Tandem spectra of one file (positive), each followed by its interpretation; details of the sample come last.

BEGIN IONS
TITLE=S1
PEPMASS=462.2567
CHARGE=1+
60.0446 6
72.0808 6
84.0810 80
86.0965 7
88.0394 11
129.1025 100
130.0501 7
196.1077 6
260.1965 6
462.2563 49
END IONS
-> Likely formula C19H35N5O8 ([M+H]+, ion C19H36N5O8+). Likely class: Polypeptides. Estimated probability 0.98. Retention 2.0 min.
Peaks:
- 462.2563 C19H36N5O8+ precursor
- 260.1965 C12H26N3O3+
- 196.1077 C9H14N3O2+
- 130.0501 C5H8NO3+
- 129.1025 C6H13N2O+
- 88.0394 C3H6NO2+
- 86.0965 C5H12N+
- 84.0810 C5H10N+
- 72.0808 C4H10N+
- 60.0446 C2H6NO+
Ranked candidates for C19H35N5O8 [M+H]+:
- CC(C)CC(NC(=O)C(CCCCN)NC(=O)C(CO)NC(=O)C(N)CC(=O)O)C(=O)O (in silico), p=0.14
- CCC(C)C(NC(=O)C(CCCCN)NC(=O)C(CO)NC(=O)C(N)CC(=O)O)C(=O)O (in silico), p=0.07
- not listed, p=0.79

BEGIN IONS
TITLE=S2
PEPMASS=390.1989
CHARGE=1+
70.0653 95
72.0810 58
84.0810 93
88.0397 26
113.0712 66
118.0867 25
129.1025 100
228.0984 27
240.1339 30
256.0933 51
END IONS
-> Likely formula C15H27N5O7 ([M+H]+, ion C15H28N5O7+). Likely class: Carboxylic acids and derivatives. Estimated probability 0.98. Retention 1.5 min.
Peaks:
- 256.0933 C10H14N3O5+
- 240.1339 C11H18N3O3+
- 228.0984 C9H14N3O4+
- 129.1025 C6H13N2O+
- 118.0867 C5H12NO2+
- 113.0712 C5H9N2O+
- 88.0397 C3H6NO2+
- 84.0810 C5H10N+
- 72.0810 C4H10N+
- 70.0653 C4H8N+
Ranked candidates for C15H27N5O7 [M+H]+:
- CC(C)C(NC(=O)C(CCCNC(N)=O)NC(=O)C(N)CC(=O)O)C(=O)O (in silico), p=0.12
- not listed, p=0.88

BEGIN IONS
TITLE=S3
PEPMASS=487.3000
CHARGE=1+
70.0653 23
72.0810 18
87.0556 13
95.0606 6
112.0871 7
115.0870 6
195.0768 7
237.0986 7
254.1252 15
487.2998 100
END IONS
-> Likely formula C20H38N8O6 ([M+H]+, ion C20H39N8O6+). Likely class: Polypeptides. Estimated probability 0.98. Retention 2.1 min.
Peaks:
- 487.2998 C20H39N8O6+ precursor
- 254.1252 C10H16N5O3+
- 237.0986 C10H13N4O3+
- 195.0768 C9H11N2O3+
- 115.0870 C5H11N2O+
- 112.0871 C5H10N3+
- 95.0606 C5H7N2+
- 87.0556 C3H7N2O+
- 72.0810 C4H10N+
- 70.0653 C4H8N+
Ranked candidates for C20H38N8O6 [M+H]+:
- CC(C)C(NC(=O)C(NC(=O)C(CCCNC(=N)N)NC(=O)C(N)CC(N)=O)C(C)C)C(=O)O (in silico), p=0.17
- not listed, p=0.83

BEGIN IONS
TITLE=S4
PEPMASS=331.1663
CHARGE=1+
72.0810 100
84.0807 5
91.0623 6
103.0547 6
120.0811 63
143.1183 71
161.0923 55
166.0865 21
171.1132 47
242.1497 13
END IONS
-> Composition C18H23N2O4+; not identified further. Likely class: Carboxylic acids and derivatives. Estimated probability 0.99. Retention 1.8 min.
Peaks:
- 171.1132 C8H15N2O2+
- 166.0865 C9H12NO2+
- 161.0923 C6H13N2O3+
- 143.1183 C7H15N2O+
- 120.0811 C8H10N+
- 103.0547 C8H7+
- 84.0807 C5H10N+
- 72.0810 C4H10N+
Ranked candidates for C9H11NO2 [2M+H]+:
- Phenylalanine, NC(Cc1ccccc1)C(=O)O, p=0.23
- not listed, p=0.77

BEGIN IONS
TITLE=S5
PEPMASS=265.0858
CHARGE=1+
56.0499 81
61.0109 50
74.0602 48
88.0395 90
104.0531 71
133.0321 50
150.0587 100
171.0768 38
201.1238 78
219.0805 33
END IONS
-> Likely formula C9H16N2O5S ([M+H]+, ion C9H17N2O5S+). Likely class: Carboxylic acids and derivatives. Estimated probability 1.00. Retention 1.2 min.
Peaks:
- 219.0805 C8H15N2O3S+ (loss of CH2O2)
- 201.1238 C9H17N2O3+ (loss of O2S)
- 171.0768 C7H11N2O3+ (loss of C2H6O2S)
- 150.0587 C5H12NO2S+
- 133.0321 C5H9O2S+
- 104.0531 C4H10NS+
- 88.0395 C3H6NO2+
- 74.0602 C3H8NO+
- 61.0109 C2H5S+
- 56.0499 C3H6N+
Ranked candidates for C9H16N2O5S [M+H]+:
- Asp-Met, CSCCC(NC(=O)C(N)CC(=O)O)C(=O)O, p=0.48
- not listed, p=0.52

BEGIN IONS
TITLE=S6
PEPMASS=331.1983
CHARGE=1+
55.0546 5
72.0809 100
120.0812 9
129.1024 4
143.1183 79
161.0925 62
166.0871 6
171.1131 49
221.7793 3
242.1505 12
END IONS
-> Likely formula C14H26N4O5 ([M+H]+, ion C14H27N4O5+). Likely class: Polypeptides. Estimated probability 0.99. Retention 1.8 min.
Peaks:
- 242.1505 C11H20N3O3+ (loss of C3H7NO2)
- 171.1131 C8H15N2O2+
- 166.0871 C9H12NO2+
- 161.0925 C6H13N2O3+
- 143.1183 C7H15N2O+
- 120.0812 C8H10N+
- 72.0809 C4H10N+
- 55.0546 C4H7+
Ranked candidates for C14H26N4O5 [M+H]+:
- CC(N)C(=O)NC(C(=O)NC(C)C(=O)NC(C)C(=O)O)C(C)C (in silico), p=0.20
- CC(NC(=O)C(C)NC(=O)C(C)NC(=O)C(N)C(C)C)C(=O)O (in silico), p=0.03
- not listed, p=0.77

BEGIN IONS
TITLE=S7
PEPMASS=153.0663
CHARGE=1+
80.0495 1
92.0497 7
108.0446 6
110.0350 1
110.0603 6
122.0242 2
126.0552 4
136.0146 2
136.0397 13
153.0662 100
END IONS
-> Best structure, with high confidence: N1-Methyl-2-pyridone-5-carboxamide, Cn1cc(C(N)=O)ccc1=O (C7H8N2O2, [M+H]+). Likely class: Pyridines and derivatives. Estimated probability 0.94. Retention 1.1 min.
Peaks:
- 153.0662 C7H9N2O2+ precursor
- 136.0397 C7H6NO2+ (loss of NH3)
- 126.0552 C6H8NO2+ (loss of HCN)
- 122.0242 C6H4NO2+ (loss of CH5N)
- 110.0603 C6H8NO+ (loss of HNCO)
- 108.0446 C6H6NO+ (loss of CH3NO)
- 92.0497 C6H6N+ (loss of CH3NO2)
- 80.0495 C5H6N+ (loss of C2H3NO2)
Ranked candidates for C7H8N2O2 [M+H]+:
- N1-Methyl-2-pyridone-5-carboxamide, Cn1cc(C(N)=O)ccc1=O, p=0.94
- not listed, p=0.06

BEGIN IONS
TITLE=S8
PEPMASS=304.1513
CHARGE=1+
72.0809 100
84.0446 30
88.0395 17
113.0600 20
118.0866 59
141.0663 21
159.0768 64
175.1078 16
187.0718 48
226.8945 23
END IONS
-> Likely formula C12H21N3O6 ([M+H]+, ion C12H22N3O6+). Estimated probability 0.99. Retention 1.6 min.
Peaks:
- 187.0718 C7H11N2O4+
- 175.1078 C7H15N2O3+
- 159.0768 C6H11N2O3+
- 141.0663 C6H9N2O2+
- 118.0866 C5H12NO2+
- 113.0600 C6H9O2+
- 88.0395 C3H6NO2+
- 84.0446 C4H6NO+
- 72.0809 C4H10N+
Ranked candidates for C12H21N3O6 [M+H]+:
- Asp-Ala-Val, CC(NC(=O)C(N)CC(=O)O)C(=O)NC(C(=O)O)C(C)C, p=0.26
- not listed, p=0.74

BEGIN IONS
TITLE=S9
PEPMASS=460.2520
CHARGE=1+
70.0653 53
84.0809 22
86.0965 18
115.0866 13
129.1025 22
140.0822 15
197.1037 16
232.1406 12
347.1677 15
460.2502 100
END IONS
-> Likely formula C18H33N7O7 ([M+H]+, ion C18H34N7O7+). Estimated probability 0.90. Retention 1.7 min.
Peaks:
- 460.2502 C18H34N7O7+ precursor
- 347.1677 C12H23N6O6+
- 232.1406 C8H18N5O3+
- 197.1037 C8H13N4O2+
- 140.0822 C6H10N3O+
- 129.1025 C6H13N2O+
- 115.0866 C5H11N2O+
- 86.0965 C5H12N+
- 84.0809 C5H10N+
- 70.0653 C4H8N+

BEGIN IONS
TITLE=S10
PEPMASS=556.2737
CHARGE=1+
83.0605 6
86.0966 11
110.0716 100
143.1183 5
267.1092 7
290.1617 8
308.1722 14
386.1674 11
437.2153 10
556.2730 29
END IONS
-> Likely formula C23H37N7O9 ([M+H]+, ion C23H38N7O9+). Likely class: Polypeptides. Estimated probability 1.00. Retention 1.2 min.
Peaks:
- 556.2730 C23H38N7O9+ precursor
- 437.2153 C19H29N6O6+
- 386.1674 C15H24N5O7+
- 143.1183 C7H15N2O+
- 110.0716 C5H8N3+
- 86.0966 C5H12N+
- 83.0605 C4H7N2+

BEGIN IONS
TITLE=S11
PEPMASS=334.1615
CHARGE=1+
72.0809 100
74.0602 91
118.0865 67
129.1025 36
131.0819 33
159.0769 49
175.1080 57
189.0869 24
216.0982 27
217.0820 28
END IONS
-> Likely formula C13H23N3O7 ([M+H]+, ion C13H24N3O7+). Estimated probability 0.98. Retention 1.4 min.
Peaks:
- 217.0820 C8H13N2O5+
- 216.0982 C8H14N3O4+
- 189.0869 C7H13N2O4+
- 175.1080 C7H15N2O3+
- 159.0769 C6H11N2O3+
- 131.0819 C5H11N2O2+
- 129.1025 C6H13N2O+
- 118.0865 C5H12NO2+
- 74.0602 C3H8NO+
- 72.0809 C4H10N+
Ranked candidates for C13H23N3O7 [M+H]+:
- Thr-Asp-Val, CC(C)C(NC(=O)C(CC(=O)O)NC(=O)C(N)C(C)O)C(=O)O, p=0.05
- Asp-Thr-Val, CC(C)C(NC(=O)C(NC(=O)C(N)CC(=O)O)C(C)O)C(=O)O, p=0.05
- not listed, p=0.90

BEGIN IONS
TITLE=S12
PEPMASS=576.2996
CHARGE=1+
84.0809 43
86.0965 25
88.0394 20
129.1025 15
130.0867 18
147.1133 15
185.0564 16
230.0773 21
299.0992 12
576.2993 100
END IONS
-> Likely formula C23H41N7O10 ([M+H]+, ion C23H42N7O10+). Estimated probability 0.99. Retention 1.2 min.
Peaks:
- 576.2993 C23H42N7O10+ precursor
- 230.0773 C8H12N3O5+
- 147.1133 C6H15N2O2+
- 130.0867 C6H12NO2+
- 129.1025 C6H13N2O+
- 88.0394 C3H6NO2+
- 86.0965 C5H12N+
- 84.0809 C5H10N+

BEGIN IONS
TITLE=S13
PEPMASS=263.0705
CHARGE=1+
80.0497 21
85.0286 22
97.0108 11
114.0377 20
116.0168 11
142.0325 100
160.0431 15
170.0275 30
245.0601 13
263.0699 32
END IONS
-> Composition C9H15N2O5S+; not identified further. Likely class: Carboxylic acids and derivatives. Estimated probability 0.99. Retention 1.5 min.
Peaks:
- 263.0699 C9H15N2O5S+ precursor
- 245.0601 C9H13N2O4S+ (loss of H2O)
- 170.0275 C7H8NO2S+ (loss of C2H7NO3)
- 160.0431 C6H10NO2S+
- 142.0325 C6H8NOS+
- 116.0168 C4H6NOS+
- 114.0377 C5H8NS+
- 97.0108 C5H5S+
- 85.0286 C4H5O2+
- 80.0497 C5H6N+
Ranked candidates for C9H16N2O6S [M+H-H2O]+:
- O=C(O)CCC(O)NC(CS)C(=O)NCC(=O)O (in silico), p=0.16
- not listed, p=0.84

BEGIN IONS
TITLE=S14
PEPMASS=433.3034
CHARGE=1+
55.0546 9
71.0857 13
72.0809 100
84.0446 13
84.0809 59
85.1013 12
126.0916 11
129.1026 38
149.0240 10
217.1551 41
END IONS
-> Composition C20H41N4O6+; not identified further. Likely class: Carboxylic acids and derivatives. Estimated probability 0.99. Retention 1.5 min.
Peaks:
- 217.1551 C10H21N2O3+
- 149.0240 C8H5O3+
- 129.1026 C6H13N2O+
- 126.0916 C7H12NO+
- 85.1013 C6H13+
- 84.0809 C5H10N+
- 84.0446 C4H6NO+
- 72.0809 C4H10N+
- 71.0857 C5H11+
- 55.0546 C4H7+
Ranked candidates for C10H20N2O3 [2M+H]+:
- Valylvaline, CC(C)C(N)C(=O)NC(C(=O)O)C(C)C, p=0.30
- 2-(2-aminopentanoylamino)-3-methylbutanoic acid, CCCC(N)C(=O)NC(C(=O)O)C(C)C, p=0.05
- not listed, p=0.65

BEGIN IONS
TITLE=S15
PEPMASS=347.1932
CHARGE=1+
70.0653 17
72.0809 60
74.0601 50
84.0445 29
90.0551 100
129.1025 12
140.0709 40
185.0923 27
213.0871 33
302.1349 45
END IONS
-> Composition C14H27N4O6+; not identified further. Estimated probability 0.94. Retention 1.4 min.
Peaks:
- 302.1349 C12H20N3O6+ (loss of C2H7N)
- 213.0871 C9H13N2O4+
- 185.0923 C8H13N2O3+
- 140.0709 C7H10NO2+
- 129.1025 C6H13N2O+
- 90.0551 C3H8NO2+
- 84.0445 C4H6NO+
- 74.0601 C3H8NO+
- 72.0809 C4H10N+
- 70.0653 C4H8N+

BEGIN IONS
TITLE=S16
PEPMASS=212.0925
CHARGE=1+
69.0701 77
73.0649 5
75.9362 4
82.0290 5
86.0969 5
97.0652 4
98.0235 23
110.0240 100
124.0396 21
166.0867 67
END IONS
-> Composition C10H14NO4+; not identified further. Likely class: Carboxylic acids and derivatives. Estimated probability 1.00. Retention 2.2 min.
Peaks:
- 166.0867 C9H12NO2+ (loss of CH2O2)
- 124.0396 C6H6NO2+ (loss of C4H8O2)
- 110.0240 C5H4NO2+
- 98.0235 C4H4NO2+
- 97.0652 C6H9O+
- 82.0290 C4H4NO+
- 73.0649 C4H9O+
- 69.0701 C5H9+

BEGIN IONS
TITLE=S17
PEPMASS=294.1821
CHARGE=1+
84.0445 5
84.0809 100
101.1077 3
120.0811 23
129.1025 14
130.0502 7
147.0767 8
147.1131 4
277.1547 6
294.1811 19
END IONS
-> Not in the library, but it fragments like a known compound (NCCCCC(NC(=O)Cc1ccccc1)C(=O)O) offset by +29.0265 = +CH3N. Formula C15H23N3O3, [M+H]+. The formula is firmer than the structure. Retention 1.4 min.
Peaks:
- 294.1811 C15H24N3O3+ precursor
- 277.1547 C15H21N2O3+ (loss of NH3)
- 147.1131 C6H15N2O2+
- 129.1025 C6H13N2O+
- 120.0811 C8H10N+
- 101.1077 C5H13N2+
- 84.0809 C5H10N+

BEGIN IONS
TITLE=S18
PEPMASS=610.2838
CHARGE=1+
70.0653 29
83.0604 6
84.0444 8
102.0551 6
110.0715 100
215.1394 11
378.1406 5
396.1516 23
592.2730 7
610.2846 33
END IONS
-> Likely formula C26H39N7O10 ([M+H]+, ion C26H40N7O10+). Likely class: Polypeptides. Estimated probability 0.97. Retention 1.8 min.
Peaks:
- 610.2846 C26H40N7O10+ precursor
- 592.2730 C26H38N7O9+ (loss of H2O)
- 396.1516 C16H22N5O7+
- 215.1394 C10H19N2O3+
- 110.0715 C5H8N3+
- 102.0551 C4H8NO2+
- 84.0444 C4H6NO+
- 83.0604 C4H7N2+
- 70.0653 C4H8N+
Ranked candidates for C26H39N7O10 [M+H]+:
- CC(C)C(NC(=O)C1CCCN1C(=O)C(Cc1cnc[nH]1)NC(=O)C(CCC(=O)O)NC(=O)C(N)CCC(=O)O)C(=O)O (in silico), p=0.20
- not listed, p=0.80

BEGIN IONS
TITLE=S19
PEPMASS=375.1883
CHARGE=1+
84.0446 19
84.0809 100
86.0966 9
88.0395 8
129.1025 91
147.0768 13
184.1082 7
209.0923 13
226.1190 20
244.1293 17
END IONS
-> Likely formula C15H26N4O7 ([M+H]+, ion C15H27N4O7+). Estimated probability 0.96. Retention 1.4 min.
Peaks:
- 244.1293 C10H18N3O4+
- 226.1190 C10H16N3O3+
- 209.0923 C10H13N2O3+
- 184.1082 C8H14N3O2+
- 147.0768 C5H11N2O3+
- 129.1025 C6H13N2O+
- 88.0395 C3H6NO2+
- 86.0966 C5H12N+
- 84.0809 C5H10N+
- 84.0446 C4H6NO+

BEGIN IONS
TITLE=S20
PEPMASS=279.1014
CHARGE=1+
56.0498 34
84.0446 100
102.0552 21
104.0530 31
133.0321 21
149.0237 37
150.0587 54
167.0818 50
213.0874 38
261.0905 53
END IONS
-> Composition C10H19N2O5S+; not identified further. Likely class: Carboxylic acids and derivatives. Estimated probability 1.00. Retention 1.1 min.
Peaks:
- 261.0905 C10H17N2O4S+ (loss of H2O)
- 213.0874 C9H13N2O4+ (loss of CH6OS)
- 167.0818 C8H11N2O2+
- 150.0587 C5H12NO2S+
- 149.0237 C8H5O3+
- 133.0321 C5H9O2S+
- 104.0530 C4H10NS+
- 102.0552 C4H8NO2+
- 84.0446 C4H6NO+
- 56.0498 C3H6N+

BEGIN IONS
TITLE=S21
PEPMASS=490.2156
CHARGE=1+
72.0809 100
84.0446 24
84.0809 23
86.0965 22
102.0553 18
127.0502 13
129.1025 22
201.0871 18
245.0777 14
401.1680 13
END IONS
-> Likely formula C19H31N5O10 ([M+H]+, ion C19H32N5O10+). Likely class: Polypeptides. Estimated probability 0.99. Retention 1.3 min.
Peaks:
- 401.1680 C16H25N4O8+ (loss of C3H7NO2)
- 245.0777 C9H13N2O6+
- 201.0871 C8H13N2O4+
- 129.1025 C6H13N2O+
- 127.0502 C5H7N2O2+
- 102.0553 C4H8NO2+
- 86.0965 C5H12N+
- 84.0809 C5H10N+
- 84.0446 C4H6NO+
- 72.0809 C4H10N+
Ranked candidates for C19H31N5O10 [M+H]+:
- CC(NC(=O)C(CCC(=O)O)NC(=O)C(CC(=O)O)NC(=O)CNC(=O)C(N)C(C)C)C(=O)O (in silico), p=0.21
- not listed, p=0.79

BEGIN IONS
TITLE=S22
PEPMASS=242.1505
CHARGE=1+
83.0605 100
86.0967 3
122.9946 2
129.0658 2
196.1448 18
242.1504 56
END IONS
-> Composition C11H20N3O3+; not identified further. Likely class: Carboxylic acids and derivatives. Estimated probability 0.99. Retention 1.9 min.
Peaks:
- 242.1504 C11H20N3O3+ precursor
- 196.1448 C10H18N3O+ (loss of CH2O2)
- 83.0605 C4H7N2+

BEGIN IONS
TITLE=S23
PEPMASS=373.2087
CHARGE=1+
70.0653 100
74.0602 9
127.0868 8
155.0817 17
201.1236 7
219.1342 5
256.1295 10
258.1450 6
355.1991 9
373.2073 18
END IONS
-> Likely formula C16H28N4O6 ([M+H]+, ion C16H29N4O6+). Likely class: Polypeptides. Estimated probability 0.97. Retention 2.3 min.
Peaks:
- 373.2073 C16H29N4O6+ precursor
- 355.1991 C16H27N4O5+ (loss of H2O)
- 258.1450 C11H20N3O4+
- 256.1295 C11H18N3O4+
- 219.1342 C9H19N2O4+
- 201.1236 C9H17N2O3+
- 155.0817 C7H11N2O2+
- 127.0868 C6H11N2O+
- 74.0602 C3H8NO+
- 70.0653 C4H8N+
Ranked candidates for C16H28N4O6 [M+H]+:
- CC(C)C(NC(=O)C(NC(=O)CNC(=O)C1CCCN1)C(C)O)C(=O)O (in silico), p=0.22
- not listed, p=0.78

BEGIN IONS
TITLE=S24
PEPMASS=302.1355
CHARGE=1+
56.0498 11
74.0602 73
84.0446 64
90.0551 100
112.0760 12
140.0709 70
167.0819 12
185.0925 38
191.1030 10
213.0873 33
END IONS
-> Composition C12H20N3O6+; not identified further. May be an in-source fragment. Estimated probability 1.00. Retention 1.4 min.
Peaks:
- 213.0873 C9H13N2O4+ (loss of C3H7NO2)
- 191.1030 C7H15N2O4+
- 185.0925 C8H13N2O3+
- 167.0819 C8H11N2O2+
- 140.0709 C7H10NO2+
- 112.0760 C6H10NO+
- 90.0551 C3H8NO2+
- 84.0446 C4H6NO+
- 74.0602 C3H8NO+
- 56.0498 C3H6N+

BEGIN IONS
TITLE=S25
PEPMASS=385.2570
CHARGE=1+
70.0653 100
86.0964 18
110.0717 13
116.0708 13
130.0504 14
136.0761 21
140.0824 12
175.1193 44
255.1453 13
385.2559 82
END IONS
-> Likely formula C17H32N6O4 ([M+H]+, ion C17H33N6O4+). Likely class: Polypeptides. Estimated probability 0.95. Retention 1.4 min.
Peaks:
- 385.2559 C17H33N6O4+ precursor
- 255.1453 C11H19N4O3+
- 175.1193 C6H15N4O2+
- 140.0824 C6H10N3O+
- 136.0761 C8H10NO+
- 130.0504 C5H8NO3+
- 116.0708 C5H10NO2+
- 110.0717 C5H8N3+
- 86.0964 C5H12N+
- 70.0653 C4H8N+
Ranked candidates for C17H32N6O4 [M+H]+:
- leucylprolylarginine, CC(C)CC(N)C(=O)N1CCCC1C(=O)NC(CCCN=C(N)N)C(=O)O, p=0.18
- Ile-Pro-Arg, CCC(C)C(N)C(=O)N1CCCC1C(=O)NC(CCCN=C(N)N)C(=O)O, p=0.12
- not listed, p=0.70

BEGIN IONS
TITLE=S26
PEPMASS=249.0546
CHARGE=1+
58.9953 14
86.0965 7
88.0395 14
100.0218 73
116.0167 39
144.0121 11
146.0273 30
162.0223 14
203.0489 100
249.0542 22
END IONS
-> Likely formula C8H12N2O5S ([M+H]+, ion C8H13N2O5S+). Likely class: Carboxylic acids and derivatives. Estimated probability 0.99. Retention 1.3 min.
Peaks:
- 249.0542 C8H13N2O5S+ precursor
- 203.0489 C7H11N2O3S+ (loss of CH2O2)
- 162.0223 C5H8NO3S+ (loss of C3H5NO2)
- 146.0273 C5H8NO2S+
- 144.0121 C5H6NO2S+
- 116.0167 C4H6NOS+
- 100.0218 C4H6NS+
- 88.0395 C3H6NO2+
- 86.0965 C5H12N+
- 58.9953 C2H3S+
Ranked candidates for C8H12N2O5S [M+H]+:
- CC1(C(=O)O)NC(C(=O)NCC(=O)O)CS1 (in silico), p=0.17
- O=C(O)CNC(=O)C1CSCC(C(=O)O)N1 (in silico), p=0.03
- not listed, p=0.80

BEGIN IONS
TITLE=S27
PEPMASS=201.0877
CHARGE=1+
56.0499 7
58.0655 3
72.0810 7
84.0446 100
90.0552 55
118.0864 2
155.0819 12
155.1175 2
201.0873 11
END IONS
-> Level 3: related to the [M+H]+ ion of Pyroglutamylvaline, CC(C)C(NC(=O)C1CCC(=O)N1)C(=O)O, with -C2H4 (-28.0313 Da). Ion C8H13N2O4+, neutral C8H12N2O4. The scaffold is a hypothesis. Retention 1.1 min.
Peaks:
- 201.0873 C8H13N2O4+ precursor
- 155.0819 C7H11N2O2+ (loss of CH2O2)
- 118.0864 C5H12NO2+ (loss of C3HNO2)
- 90.0552 C3H8NO2+
- 84.0446 C4H6NO+
- 72.0810 C4H10N+
- 58.0655 C3H8N+
- 56.0499 C3H6N+

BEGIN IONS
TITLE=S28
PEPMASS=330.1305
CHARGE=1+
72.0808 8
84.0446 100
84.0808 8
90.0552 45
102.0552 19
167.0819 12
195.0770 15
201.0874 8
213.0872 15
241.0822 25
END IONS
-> Composition C13H20N3O7+; not identified further. Estimated probability 1.00. Retention 1.3 min.
Peaks:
- 241.0822 C10H13N2O5+ (loss of C3H7NO2)
- 213.0872 C9H13N2O4+
- 201.0874 C8H13N2O4+
- 195.0770 C9H11N2O3+
- 167.0819 C8H11N2O2+
- 102.0552 C4H8NO2+
- 90.0552 C3H8NO2+
- 84.0808 C5H10N+
- 84.0446 C4H6NO+
- 72.0808 C4H10N+

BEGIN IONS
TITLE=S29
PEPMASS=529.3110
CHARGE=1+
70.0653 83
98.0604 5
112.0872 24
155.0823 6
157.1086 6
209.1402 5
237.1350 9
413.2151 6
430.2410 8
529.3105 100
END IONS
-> Likely formula C22H40N8O7 ([M+H]+, ion C22H41N8O7+). Likely class: Polypeptides. Estimated probability 0.98. Retention 1.7 min.
Peaks:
- 529.3105 C22H41N8O7+ precursor
- 430.2410 C17H32N7O6+ (loss of C5H9NO)
- 413.2151 C17H29N6O6+
- 209.1402 C10H17N4O+
- 157.1086 C6H13N4O+
- 155.0823 C7H11N2O2+
- 112.0872 C5H10N3+
- 98.0604 C5H8NO+
- 70.0653 C4H8N+
Ranked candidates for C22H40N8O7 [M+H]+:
- CC(C)C(NC(=O)C(NC(=O)CNC(=O)C1CCCN1C(=O)C(N)CCCNC(=N)N)C(C)O)C(=O)O (in silico), p=0.11
- not listed, p=0.89

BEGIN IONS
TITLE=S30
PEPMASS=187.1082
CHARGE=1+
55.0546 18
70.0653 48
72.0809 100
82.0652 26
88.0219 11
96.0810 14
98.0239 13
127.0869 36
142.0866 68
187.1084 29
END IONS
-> Composition C8H15N2O3+; not identified further. Likely class: Carboxylic acids and derivatives. May be an in-source fragment. Estimated probability 0.99. Retention 1.1 min.
Peaks:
- 187.1084 C8H15N2O3+ precursor
- 142.0866 C7H12NO2+ (loss of CH3NO)
- 127.0869 C6H11N2O+ (loss of C2H4O2)
- 98.0239 C4H4NO2+ (loss of C4H11NO)
- 96.0810 C6H10N+ (loss of C2H5NO3)
- 82.0652 C5H8N+
- 72.0809 C4H10N+
- 70.0653 C4H8N+
- 55.0546 C4H7+

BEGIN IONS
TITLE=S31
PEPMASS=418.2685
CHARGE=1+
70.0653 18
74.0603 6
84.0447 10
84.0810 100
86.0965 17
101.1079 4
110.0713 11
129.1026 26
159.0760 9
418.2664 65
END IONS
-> Likely formula C18H35N5O6 ([M+H]+, ion C18H36N5O6+). Likely class: Polypeptides. Estimated probability 0.96. Retention 1.7 min.
Peaks:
- 418.2664 C18H36N5O6+ precursor
- 159.0760 C6H11N2O3+
- 129.1026 C6H13N2O+
- 110.0713 C5H8N3+
- 101.1079 C5H13N2+
- 86.0965 C5H12N+
- 84.0810 C5H10N+
- 84.0447 C4H6NO+
- 74.0603 C3H8NO+
- 70.0653 C4H8N+
Ranked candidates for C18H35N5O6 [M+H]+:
- CC(C)CC(NC(=O)C(NC(=O)CNC(=O)C(N)CCCCN)C(C)O)C(=O)O (in silico), p=0.07
- CCC(C)C(NC(=O)C(NC(=O)CNC(=O)C(N)CCCCN)C(C)O)C(=O)O (in silico), p=0.03
- not listed, p=0.90

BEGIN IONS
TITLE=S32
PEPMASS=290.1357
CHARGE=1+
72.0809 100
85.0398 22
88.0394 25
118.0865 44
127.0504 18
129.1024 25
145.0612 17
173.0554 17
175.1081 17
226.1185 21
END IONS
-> Likely formula C11H19N3O6 ([M+H]+, ion C11H20N3O6+). Likely class: Polypeptides. Estimated probability 1.00. Retention 1.4 min.
Peaks:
- 226.1185 C10H16N3O3+ (loss of CH2O2 + H2O)
- 175.1081 C7H15N2O3+
- 173.0554 C6H9N2O4+
- 145.0612 C5H9N2O3+
- 129.1024 C6H13N2O+
- 127.0504 C5H7N2O2+
- 118.0865 C5H12NO2+
- 88.0394 C3H6NO2+
- 85.0398 C3H5N2O+
- 72.0809 C4H10N+
Ranked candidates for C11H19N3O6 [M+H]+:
- Asp-Gly-Val, CC(C)C(NC(=O)CNC(=O)C(N)CC(=O)O)C(=O)O, p=0.43
- not listed, p=0.57

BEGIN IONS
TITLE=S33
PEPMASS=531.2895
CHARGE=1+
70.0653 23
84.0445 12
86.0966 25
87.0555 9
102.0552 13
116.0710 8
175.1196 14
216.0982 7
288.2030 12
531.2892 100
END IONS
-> Likely formula C21H38N8O8 ([M+H]+, ion C21H39N8O8+). Likely class: Polypeptides. Estimated probability 0.99. Retention 1.2 min.
Peaks:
- 531.2892 C21H39N8O8+ precursor
- 288.2030 C12H26N5O3+
- 216.0982 C8H14N3O4+
- 175.1196 C6H15N4O2+
- 116.0710 C5H10NO2+
- 102.0552 C4H8NO2+
- 87.0555 C3H7N2O+
- 86.0966 C5H12N+
- 84.0445 C4H6NO+
- 70.0653 C4H8N+
Ranked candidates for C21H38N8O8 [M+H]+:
- CC(C)CC(NC(=O)C(CCC(=O)O)NC(=O)C(N)CC(N)=O)C(=O)NC(CCCNC(=N)N)C(=O)O (in silico), p=0.15
- CCC(C)C(NC(=O)C(CCC(=O)O)NC(=O)C(N)CC(N)=O)C(=O)NC(CCCNC(=N)N)C(=O)O (in silico), p=0.05
- not listed, p=0.80

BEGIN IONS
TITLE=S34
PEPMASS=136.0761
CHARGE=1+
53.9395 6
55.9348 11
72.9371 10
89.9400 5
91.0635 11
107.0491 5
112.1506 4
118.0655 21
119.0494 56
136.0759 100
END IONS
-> Composition C8H10NO+; not identified further. Estimated probability 0.99. Retention 2.3 min.
Peaks:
- 136.0759 C8H10NO+ precursor
- 119.0494 C8H7O+ (loss of NH3)
- 118.0655 C8H8N+ (loss of H2O)
- 107.0491 C7H7O+ (loss of CH3N)

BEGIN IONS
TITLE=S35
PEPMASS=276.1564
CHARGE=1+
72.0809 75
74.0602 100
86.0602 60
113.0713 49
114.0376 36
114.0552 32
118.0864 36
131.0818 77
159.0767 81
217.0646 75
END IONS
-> Likely formula C11H21N3O5 ([M+H]+, ion C11H22N3O5+). Estimated probability 0.90. Retention 1.3 min.
Peaks:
- 159.0767 C6H11N2O3+
- 131.0818 C5H11N2O2+
- 118.0864 C5H12NO2+
- 114.0552 C5H8NO2+
- 113.0713 C5H9N2O+
- 86.0602 C4H8NO+
- 74.0602 C3H8NO+
- 72.0809 C4H10N+
Ranked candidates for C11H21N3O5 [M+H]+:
- Gly-Thr-Val, CC(C)C(NC(=O)C(NC(=O)CN)C(C)O)C(=O)O, p=0.27
- Ser-Ala-Val, CC(NC(=O)C(N)CO)C(=O)NC(C(=O)O)C(C)C, p=0.13
- Ala-Ser-Val, CC(N)C(=O)NC(CO)C(=O)NC(C(=O)O)C(C)C, p=0.03
- not listed, p=0.57

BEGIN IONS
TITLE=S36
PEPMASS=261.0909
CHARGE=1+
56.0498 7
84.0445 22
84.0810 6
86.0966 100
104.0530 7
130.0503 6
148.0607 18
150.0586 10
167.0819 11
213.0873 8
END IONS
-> Composition C10H17N2O4S+; not identified further. Likely class: Carboxylic acids and derivatives. Estimated probability 0.96. Retention 1.2 min.
Peaks:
- 213.0873 C9H13N2O4+ (loss of CH4S)
- 167.0819 C8H11N2O2+ (loss of C2H6O2S)
- 150.0586 C5H12NO2S+
- 148.0607 C5H10NO4+
- 130.0503 C5H8NO3+
- 104.0530 C4H10NS+
- 86.0966 C5H12N+
- 84.0810 C5H10N+
- 84.0445 C4H6NO+
- 56.0498 C3H6N+

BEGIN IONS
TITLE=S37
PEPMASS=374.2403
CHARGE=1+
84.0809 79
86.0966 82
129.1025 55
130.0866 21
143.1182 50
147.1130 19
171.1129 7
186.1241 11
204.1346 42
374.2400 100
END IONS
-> Likely formula C16H31N5O5 ([M+H]+, ion C16H32N5O5+). Likely class: Polypeptides. Estimated probability 1.00. Retention 1.1 min.
Peaks:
- 374.2400 C16H32N5O5+ precursor
- 204.1346 C8H18N3O3+
- 186.1241 C8H16N3O2+
- 171.1129 C8H15N2O2+
- 147.1130 C6H15N2O2+
- 143.1182 C7H15N2O+
- 130.0866 C6H12NO2+
- 129.1025 C6H13N2O+
- 86.0966 C5H12N+
- 84.0809 C5H10N+
Ranked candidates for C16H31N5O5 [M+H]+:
- CC(C)CC(NC(=O)CN)C(=O)NCC(=O)NC(CCCCN)C(=O)O (in silico), p=0.19
- not listed, p=0.81

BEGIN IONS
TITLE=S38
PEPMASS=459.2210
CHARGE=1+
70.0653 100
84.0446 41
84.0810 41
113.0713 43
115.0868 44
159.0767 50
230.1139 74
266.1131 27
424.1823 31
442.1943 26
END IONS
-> Composition C18H31N6O8+; not identified further. Likely class: Polypeptides. Estimated probability 0.95. Retention 1.3 min.
Peaks:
- 442.1943 C18H28N5O8+ (loss of NH3)
- 424.1823 C18H26N5O7+ (loss of H2O + NH3)
- 266.1131 C12H16N3O4+
- 230.1139 C9H16N3O4+
- 159.0767 C6H11N2O3+
- 115.0868 C5H11N2O+
- 113.0713 C5H9N2O+
- 84.0810 C5H10N+
- 84.0446 C4H6NO+
- 70.0653 C4H8N+

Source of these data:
Organism or sample type: Homo sapiens
Mass spectrometer: Q Exactive
This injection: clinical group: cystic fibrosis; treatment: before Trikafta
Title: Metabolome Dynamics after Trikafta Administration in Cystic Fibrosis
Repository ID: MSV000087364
